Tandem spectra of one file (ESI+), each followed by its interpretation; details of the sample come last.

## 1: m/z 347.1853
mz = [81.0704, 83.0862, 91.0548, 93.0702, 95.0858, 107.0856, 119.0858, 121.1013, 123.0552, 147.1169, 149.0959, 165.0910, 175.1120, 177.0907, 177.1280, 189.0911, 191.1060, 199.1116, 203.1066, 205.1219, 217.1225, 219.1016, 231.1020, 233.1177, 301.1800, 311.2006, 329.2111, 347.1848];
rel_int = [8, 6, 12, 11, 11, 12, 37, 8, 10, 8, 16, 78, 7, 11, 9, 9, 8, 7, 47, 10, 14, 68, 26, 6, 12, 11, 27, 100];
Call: The ion is C20H27O5+. Estimated probability 0.99. It comes off at 330 s.
Peak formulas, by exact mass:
  81.0704 = C6H9+
  83.0862 = C6H11+
  91.0548 = C7H7+
  93.0702 = C7H9+
  95.0858 = C7H11+
  107.0856 = C8H11+
  119.0858 = C9H11+
  121.1013 = C9H13+
  147.1169 = C11H15+
  149.0959 = C10H13O+
  165.0910 = C10H13O2+
  175.1120 = C12H15O+
  177.0907 = C11H13O2+
  177.1280 = C12H17O+
  189.0911 = C12H13O2+
  191.1060 = C12H15O2+
  199.1116 = C14H15O+
  203.1066 = C13H15O2+
  205.1219 = C13H17O2+
  217.1225 = C14H17O2+
  219.1016 = C13H15O3+
  231.1020 = C14H15O3+
  233.1177 = C14H17O3+
  301.1800 = C19H25O3+ (CH2O2 lost)
  347.1848 = precursor

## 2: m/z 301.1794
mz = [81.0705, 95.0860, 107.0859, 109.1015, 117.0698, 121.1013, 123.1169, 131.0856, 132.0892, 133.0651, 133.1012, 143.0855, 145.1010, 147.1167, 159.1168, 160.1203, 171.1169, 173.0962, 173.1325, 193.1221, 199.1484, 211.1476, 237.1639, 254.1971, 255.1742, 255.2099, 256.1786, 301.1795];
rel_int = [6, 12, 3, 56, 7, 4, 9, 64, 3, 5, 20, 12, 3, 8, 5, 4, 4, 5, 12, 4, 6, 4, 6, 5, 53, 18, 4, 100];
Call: The ion is C19H25O3+. Estimated probability 1.00. It comes off at 327 s.
Peak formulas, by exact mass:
  81.0705 = C6H9+
  95.0860 = C7H11+
  107.0859 = C8H11+
  109.1015 = C8H13+
  117.0698 = C9H9+
  121.1013 = C9H13+
  123.1169 = C9H15+
  131.0856 = C10H11+
  133.0651 = C9H9O+
  133.1012 = C10H13+
  143.0855 = C11H11+
  145.1010 = C11H13+
  147.1167 = C11H15+
  159.1168 = C12H15+
  171.1169 = C13H15+
  173.0962 = C12H13O+
  173.1325 = C13H17+
  193.1221 = C12H17O2+
  199.1484 = C15H19+
  211.1476 = C16H19+ (C3H6O3 lost)
  237.1639 = C18H21+ (CH2O2 + H2O lost)
  255.1742 = C18H23O+ (CH2O2 lost)
  301.1795 = precursor

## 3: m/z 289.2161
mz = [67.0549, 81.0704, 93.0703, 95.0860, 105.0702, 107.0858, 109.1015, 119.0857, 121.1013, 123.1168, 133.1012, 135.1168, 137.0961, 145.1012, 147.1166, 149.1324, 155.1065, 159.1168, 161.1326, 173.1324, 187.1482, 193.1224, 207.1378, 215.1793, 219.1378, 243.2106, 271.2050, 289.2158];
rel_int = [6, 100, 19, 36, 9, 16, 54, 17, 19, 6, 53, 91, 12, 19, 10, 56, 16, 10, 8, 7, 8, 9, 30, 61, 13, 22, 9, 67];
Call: The ion is C19H29O2+. Estimated probability 1.00. It comes off at 331 s.
Peak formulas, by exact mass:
  67.0549 = C5H7+
  81.0704 = C6H9+
  93.0703 = C7H9+
  95.0860 = C7H11+
  105.0702 = C8H9+
  107.0858 = C8H11+
  109.1015 = C8H13+
  119.0857 = C9H11+
  121.1013 = C9H13+
  123.1168 = C9H15+
  133.1012 = C10H13+
  135.1168 = C10H15+
  137.0961 = C9H13O+
  145.1012 = C11H13+
  147.1166 = C11H15+
  149.1324 = C11H17+
  155.1065 = C9H15O2+
  159.1168 = C12H15+
  161.1326 = C12H17+
  173.1324 = C13H17+
  187.1482 = C14H19+
  193.1224 = C12H17O2+ (C7H12 lost)
  207.1378 = C13H19O2+ (C6H10 lost)
  215.1793 = C16H23+ (C3H6O2 lost)
  219.1378 = C14H19O2+ (C5H10 lost)
  243.2106 = C18H27+ (CH2O2 lost)
  271.2050 = C19H27O+ (H2O lost)
  289.2158 = precursor

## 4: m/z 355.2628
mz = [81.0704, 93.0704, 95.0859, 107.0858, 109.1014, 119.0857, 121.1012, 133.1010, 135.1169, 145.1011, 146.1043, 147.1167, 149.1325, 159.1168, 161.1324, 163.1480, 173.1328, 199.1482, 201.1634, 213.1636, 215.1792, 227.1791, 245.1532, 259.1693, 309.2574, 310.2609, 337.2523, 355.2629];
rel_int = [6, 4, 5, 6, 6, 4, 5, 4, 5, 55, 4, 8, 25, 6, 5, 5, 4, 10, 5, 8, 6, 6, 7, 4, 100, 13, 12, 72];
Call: The ion is C24H35O2+. Estimated probability 1.00. It comes off at 326 s.
Peak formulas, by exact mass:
  81.0704 = C6H9+
  93.0704 = C7H9+
  95.0859 = C7H11+
  107.0858 = C8H11+
  109.1014 = C8H13+
  121.1012 = C9H13+
  133.1010 = C10H13+
  135.1169 = C10H15+
  145.1011 = C11H13+
  147.1167 = C11H15+
  149.1325 = C11H17+
  159.1168 = C12H15+
  161.1324 = C12H17+
  163.1480 = C12H19+
  199.1482 = C15H19+
  201.1634 = C15H21+
  213.1636 = C16H21+
  215.1792 = C16H23+
  227.1791 = C17H23+
  245.1532 = C16H21O2+
  309.2574 = C23H33+ (CH2O2 lost)
  337.2523 = C24H33O+ (H2O lost)
  355.2629 = precursor

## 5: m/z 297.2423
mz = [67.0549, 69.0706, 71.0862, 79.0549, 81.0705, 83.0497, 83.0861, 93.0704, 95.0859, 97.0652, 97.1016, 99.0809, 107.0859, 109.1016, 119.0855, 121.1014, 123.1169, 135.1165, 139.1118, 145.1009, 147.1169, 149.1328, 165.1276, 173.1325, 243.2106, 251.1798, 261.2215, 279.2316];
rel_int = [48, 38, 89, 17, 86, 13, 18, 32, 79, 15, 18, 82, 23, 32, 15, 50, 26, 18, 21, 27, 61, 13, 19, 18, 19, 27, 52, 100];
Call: The ion is C18H33O3+. Estimated probability 1.00. It comes off at 338 s.
Peak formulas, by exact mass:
  67.0549 = C5H7+
  69.0706 = C5H9+
  71.0862 = C5H11+
  79.0549 = C6H7+
  81.0705 = C6H9+
  83.0497 = C5H7O+
  83.0861 = C6H11+
  93.0704 = C7H9+
  95.0859 = C7H11+
  97.0652 = C6H9O+
  97.1016 = C7H13+
  99.0809 = C6H11O+
  107.0859 = C8H11+
  109.1016 = C8H13+
  119.0855 = C9H11+
  121.1014 = C9H13+
  123.1169 = C9H15+
  135.1165 = C10H15+
  139.1118 = C9H15O+
  145.1009 = C11H13+
  147.1169 = C11H15+
  149.1328 = C11H17+
  165.1276 = C11H17O+
  243.2106 = C18H27+ (3 H2O lost)
  261.2215 = C18H29O+ (2 H2O lost)
  279.2316 = C18H31O2+ (H2O lost)

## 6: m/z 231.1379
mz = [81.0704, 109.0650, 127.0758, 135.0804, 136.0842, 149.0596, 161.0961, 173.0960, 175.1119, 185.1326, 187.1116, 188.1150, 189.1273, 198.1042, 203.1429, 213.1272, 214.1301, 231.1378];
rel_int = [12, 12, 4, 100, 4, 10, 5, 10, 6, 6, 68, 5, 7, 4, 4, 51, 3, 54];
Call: The ion is C15H19O2+. Estimated probability 1.00. It comes off at 331 s.
Peak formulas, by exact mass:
  81.0704 = C6H9+
  109.0650 = C7H9O+
  135.0804 = C9H11O+ (C6H8O lost)
  149.0596 = C9H9O2+ (C6H10 lost)
  161.0961 = C11H13O+ (C4H6O lost)
  173.0960 = C12H13O+ (C3H6O lost)
  175.1119 = C12H15O+ (C3H4O lost)
  185.1326 = C14H17+ (CH2O2 lost)
  187.1116 = C13H15O+ (C2H4O lost)
  189.1273 = C13H17O+ (C2H2O lost)
  203.1429 = C14H19O+ (CO lost)
  213.1272 = C15H17O+ (H2O lost)
  231.1378 = precursor
Structure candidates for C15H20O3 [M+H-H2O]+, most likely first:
  16% Cc1ccc2c(c1C)OC(C)(CCC(=O)O)CC2
  84% something else

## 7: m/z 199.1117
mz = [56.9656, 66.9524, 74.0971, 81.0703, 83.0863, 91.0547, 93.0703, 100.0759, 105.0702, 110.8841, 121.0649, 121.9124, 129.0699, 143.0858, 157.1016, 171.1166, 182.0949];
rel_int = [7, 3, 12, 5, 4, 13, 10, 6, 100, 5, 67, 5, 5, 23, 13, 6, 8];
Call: The ion is C14H15O+. Estimated probability 1.00. It comes off at 332 s.
Peak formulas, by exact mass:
  81.0703 = C6H9+
  83.0863 = C6H11+
  91.0547 = C7H7+
  93.0703 = C7H9+
  105.0702 = C8H9+ (C6H6O lost)
  121.0649 = C8H9O+ (C6H6 lost)
  129.0699 = C10H9+ (C4H6O lost)
  143.0858 = C11H11+ (C3H4O lost)
  157.1016 = C12H13+ (C2H2O lost)
  171.1166 = C13H15+ (CO lost)

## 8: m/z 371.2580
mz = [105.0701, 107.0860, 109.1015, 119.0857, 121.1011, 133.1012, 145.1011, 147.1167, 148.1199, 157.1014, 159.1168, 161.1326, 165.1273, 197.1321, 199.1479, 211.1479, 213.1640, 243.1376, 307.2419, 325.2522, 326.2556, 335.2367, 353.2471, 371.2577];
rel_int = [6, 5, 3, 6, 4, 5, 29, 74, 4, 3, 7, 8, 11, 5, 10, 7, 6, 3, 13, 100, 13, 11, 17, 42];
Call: The ion is C24H35O3+. Class: Steroids and steroid derivatives. Estimated probability 1.00. It comes off at 330 s.
Peak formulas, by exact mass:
  105.0701 = C8H9+
  107.0860 = C8H11+
  119.0857 = C9H11+
  133.1012 = C10H13+
  145.1011 = C11H13+
  147.1167 = C11H15+
  159.1168 = C12H15+
  161.1326 = C12H17+
  165.1273 = C11H17O+
  197.1321 = C15H17+
  199.1479 = C15H19+
  211.1479 = C16H19+
  213.1640 = C16H21+
  307.2419 = C23H31+ (CH2O2 + H2O lost)
  325.2522 = C23H33O+ (CH2O2 lost)
  335.2367 = C24H31O+ (2 H2O lost)
  353.2471 = C24H33O2+ (H2O lost)
  371.2577 = precursor

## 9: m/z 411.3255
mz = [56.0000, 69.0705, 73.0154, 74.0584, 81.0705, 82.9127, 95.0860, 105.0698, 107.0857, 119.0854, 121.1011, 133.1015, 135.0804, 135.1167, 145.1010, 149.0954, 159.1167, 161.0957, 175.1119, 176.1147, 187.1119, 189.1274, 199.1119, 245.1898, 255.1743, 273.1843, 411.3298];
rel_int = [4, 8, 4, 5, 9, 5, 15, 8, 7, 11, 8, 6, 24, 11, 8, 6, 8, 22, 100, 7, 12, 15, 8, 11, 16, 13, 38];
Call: The ion is C28H43O2+. Estimated probability 1.00. It comes off at 338 s.
Peak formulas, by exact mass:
  69.0705 = C5H9+
  81.0705 = C6H9+
  95.0860 = C7H11+
  105.0698 = C8H9+
  107.0857 = C8H11+
  119.0854 = C9H11+
  121.1011 = C9H13+
  133.1015 = C10H13+
  135.0804 = C9H11O+
  135.1167 = C10H15+
  145.1010 = C11H13+
  149.0954 = C10H13O+
  159.1167 = C12H15+
  161.0957 = C11H13O+
  175.1119 = C12H15O+
  187.1119 = C13H15O+
  189.1274 = C13H17O+
  199.1119 = C14H15O+
  245.1898 = C17H25O+
  255.1743 = C18H23O+
  273.1843 = C18H25O2+
  411.3298 = precursor

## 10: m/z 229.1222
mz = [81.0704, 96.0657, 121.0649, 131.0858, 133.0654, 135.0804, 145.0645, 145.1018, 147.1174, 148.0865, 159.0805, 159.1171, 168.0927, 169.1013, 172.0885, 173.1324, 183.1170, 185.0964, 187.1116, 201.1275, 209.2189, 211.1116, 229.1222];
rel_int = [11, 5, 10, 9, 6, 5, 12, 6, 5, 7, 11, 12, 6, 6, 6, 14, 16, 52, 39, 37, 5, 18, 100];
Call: The ion is C15H17O2+. Estimated probability 1.00. It comes off at 336 s.
Peak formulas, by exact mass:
  81.0704 = C6H9+
  121.0649 = C8H9O+
  131.0858 = C10H11+ (C5H6O2 lost)
  133.0654 = C9H9O+ (C6H8O lost)
  135.0804 = C9H11O+ (C6H6O lost)
  145.0645 = C10H9O+ (C5H8O lost)
  145.1018 = C11H13+ (C4H4O2 lost)
  147.1174 = C11H15+ (C4H2O2 lost)
  159.0805 = C11H11O+ (C4H6O lost)
  159.1171 = C12H15+ (C3H2O2 lost)
  168.0927 = C13H12+•
  169.1013 = C13H13+ (C2H4O2 lost)
  172.0885 = C12H12O+•
  173.1324 = C13H17+ (C2O2 lost)
  183.1170 = C14H15+ (CH2O2 lost)
  185.0964 = C13H13O+ (C2H4O lost)
  187.1116 = C13H15O+ (C2H2O lost)
  201.1275 = C14H17O+ (CO lost)
  211.1116 = C15H15O+ (H2O lost)
  229.1222 = precursor

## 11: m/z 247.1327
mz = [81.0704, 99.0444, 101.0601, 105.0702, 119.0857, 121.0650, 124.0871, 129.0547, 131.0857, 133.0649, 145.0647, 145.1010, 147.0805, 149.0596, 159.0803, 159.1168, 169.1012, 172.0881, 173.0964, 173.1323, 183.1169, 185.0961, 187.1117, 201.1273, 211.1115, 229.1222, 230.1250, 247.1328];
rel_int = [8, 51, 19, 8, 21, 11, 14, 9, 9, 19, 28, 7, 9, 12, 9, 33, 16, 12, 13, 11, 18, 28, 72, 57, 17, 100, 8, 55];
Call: The ion is C15H19O3+. Estimated probability 1.00. It comes off at 335 s.
Peak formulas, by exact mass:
  81.0704 = C6H9+
  99.0444 = C5H7O2+
  101.0601 = C5H9O2+
  105.0702 = C8H9+
  119.0857 = C9H11+
  121.0650 = C8H9O+
  129.0547 = C6H9O3+
  131.0857 = C10H11+
  133.0649 = C9H9O+
  145.0647 = C10H9O+
  145.1010 = C11H13+
  147.0805 = C10H11O+
  149.0596 = C9H9O2+ (C6H10O lost)
  159.0803 = C11H11O+ (C4H8O2 lost)
  159.1168 = C12H15+ (C3H4O3 lost)
  169.1012 = C13H13+ (C2H6O3 lost)
  172.0881 = C12H12O+•
  173.0964 = C12H13O+ (C3H6O2 lost)
  173.1323 = C13H17+ (C2H2O3 lost)
  183.1169 = C14H15+ (CH2O2 + H2O lost)
  185.0961 = C13H13O+ (C2H6O2 lost)
  187.1117 = C13H15O+ (C2H4O2 lost)
  201.1273 = C14H17O+ (CH2O2 lost)
  211.1115 = C15H15O+ (2 H2O lost)
  229.1222 = C15H17O2+ (H2O lost)
  247.1328 = precursor

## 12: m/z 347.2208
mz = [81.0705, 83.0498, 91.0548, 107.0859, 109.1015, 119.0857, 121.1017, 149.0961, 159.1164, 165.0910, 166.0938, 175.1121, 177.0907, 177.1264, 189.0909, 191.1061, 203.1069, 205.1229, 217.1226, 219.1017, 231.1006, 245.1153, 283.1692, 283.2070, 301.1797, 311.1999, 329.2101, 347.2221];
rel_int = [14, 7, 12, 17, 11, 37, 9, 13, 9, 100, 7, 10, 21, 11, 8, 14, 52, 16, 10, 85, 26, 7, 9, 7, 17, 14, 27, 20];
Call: The ion is C21H31O4+. Estimated probability 0.91. It comes off at 331 s.
Peak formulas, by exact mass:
  81.0705 = C6H9+
  83.0498 = C5H7O+
  91.0548 = C7H7+
  107.0859 = C8H11+
  109.1015 = C8H13+
  119.0857 = C9H11+
  121.1017 = C9H13+
  149.0961 = C10H13O+
  159.1164 = C12H15+
  165.0910 = C10H13O2+
  175.1121 = C12H15O+
  177.0907 = C11H13O2+
  189.0909 = C12H13O2+
  191.1061 = C12H15O2+
  203.1069 = C13H15O2+
  205.1229 = C13H17O2+
  217.1226 = C14H17O2+
  219.1017 = C13H15O3+
  283.1692 = C19H23O2+ (C2H8O2 lost)
  301.1797 = C19H25O3+ (C2H6O lost)
  311.1999 = C21H27O2+ (2 H2O lost)
  347.2221 = precursor

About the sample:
Sample origin: Rattus norvegicus
Instrument: Q Exactive
Study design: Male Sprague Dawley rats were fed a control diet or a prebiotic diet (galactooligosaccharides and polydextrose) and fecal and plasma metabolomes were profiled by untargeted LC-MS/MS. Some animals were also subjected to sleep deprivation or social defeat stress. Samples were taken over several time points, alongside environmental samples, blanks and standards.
Run details: material: feces; strain: Sprague Dawley; method: C18 reverse phase, positive mode, Q Exactive; treatment: control diet; latitude and longitude as deposited: 42.06 N, 87.67 W; extract: methanol-water methanol-water (1:1); time: time point 2
Data set: ONR Primary - Stool and Plasma
Keywords: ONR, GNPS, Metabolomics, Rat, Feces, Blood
